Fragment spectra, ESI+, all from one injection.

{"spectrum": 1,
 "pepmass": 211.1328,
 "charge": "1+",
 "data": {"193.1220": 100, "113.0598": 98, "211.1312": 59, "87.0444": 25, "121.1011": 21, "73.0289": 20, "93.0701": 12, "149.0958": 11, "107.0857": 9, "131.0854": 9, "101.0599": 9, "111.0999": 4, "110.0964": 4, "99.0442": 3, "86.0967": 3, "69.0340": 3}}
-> Unassigned. Eluted at 6.2 min.

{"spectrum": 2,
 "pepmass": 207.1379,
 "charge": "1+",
 "data": {"207.1375": [100, "C13H19O2+ precursor"], "123.0804": [99, "C8H11O+"], "95.0857": [91, "C7H11+"], "149.0958": [53, "C10H13O+"], "189.1271": [43, "C13H17O+"], "161.1322": [36, "C12H17+"], "85.0651": [22, "C5H9O+"], "165.1271": [21, "C11H17O+"], "147.1166": [18, "C11H15+"], "107.0856": [17, "C8H11+"], "119.0855": [16, "C9H11+"], "113.0597": [16, "C6H9O2+"], "135.1165": [16, "C10H15+"], "121.1010": [15, "C9H13+"], "151.1476": [15, "C11H19+"], "123.1168": [10, "C9H15+"], "67.0547": [9, "C5H7+"], "179.1429": [8, "C12H19O+"], "137.0957": [8, "C9H13O+"], "115.9644": 7, "105.0699": [6, "C8H9+"], "147.0798": [6, "C10H11O+"], "133.9744": 5, "161.0958": [5, "C11H13O+"], "165.0900": [5, "C10H13O2+"], "163.1117": [5, "C11H15O+"], "184.0008": 5, "171.1163": [4, "C13H15+"], "175.0386": 4, "151.0751": [4, "C9H11O2+"], "109.1009": 4, "83.0494": 4, "131.0854": 3, "59.0496": 3, "109.0647": 3, "81.0702": 3}}
-> The ion is C13H19O2+. May be an in-source fragment. Eluted at 6.3 min.

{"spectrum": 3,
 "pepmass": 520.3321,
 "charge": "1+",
 "data": {"89.0600": [100, "C4H9O2+"], "503.3052": [83, "C22H47O12+"], "133.0858": [79, "C6H13O3+"], "520.3317": [43, "C22H50NO12+ precursor"], "177.1117": [23, "C8H17O4+"], "453.9902": 11, "87.0444": [9, "C4H7O2+"], "375.9813": 8, "393.9923": 7, "221.1383": [6, "C10H21O5+"], "389.9610": 5, "417.9937": 5, "131.0700": [3, "C6H11O3+"], "374.9779": 3}}
-> [M+NH4]+ of C22H46O12. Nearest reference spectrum undecaethylene glycol, C(CO)OCCOCCOCCOCCOCCOCCOCCOCCOCCOCCO; the fit is partial, so an isomer is as likely. (Organic oxygen compounds / Organooxygen compounds). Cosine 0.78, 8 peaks. Eluted at 6.5 min.

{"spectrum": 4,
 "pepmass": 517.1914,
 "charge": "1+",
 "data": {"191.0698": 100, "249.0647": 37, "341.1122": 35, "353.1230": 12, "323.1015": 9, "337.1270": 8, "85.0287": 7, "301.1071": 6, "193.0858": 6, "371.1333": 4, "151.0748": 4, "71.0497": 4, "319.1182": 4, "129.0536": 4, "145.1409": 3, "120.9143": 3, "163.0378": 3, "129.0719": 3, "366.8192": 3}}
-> Unassigned. Eluted at 6.7 min.

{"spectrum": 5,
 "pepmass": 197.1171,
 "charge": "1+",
 "data": {"197.1170": [100, "C11H17O3+ precursor"], "179.1064": [67, "C11H15O2+"], "135.1167": [36, "C10H15+"], "161.0958": [12, "C11H13O+"], "107.0857": [10, "C8H11+"], "133.1011": [8, "C10H13+"], "93.0703": [3, "C7H9+"], "113.9638": 2, "151.1111": [2, "C10H15O+"]}}
-> Putatively Loliolide (C11H16O3, [M+H]+): CC1(C)CC(O)CC2(C)OC(=O)C=C12 No standard was run, so an isomer is possible. Class: Organoheterocyclic compounds > Benzofurans. Eluted at 6.8 min.

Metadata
Organism: Solanum
Instrument: Q Exactive Plus
Preparation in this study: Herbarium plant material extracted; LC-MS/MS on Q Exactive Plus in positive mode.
Material: herbarium plant specimen
Method: positive mode, Q Exactive Plus
Data set: RFA Herbarium Solanum samples 2018
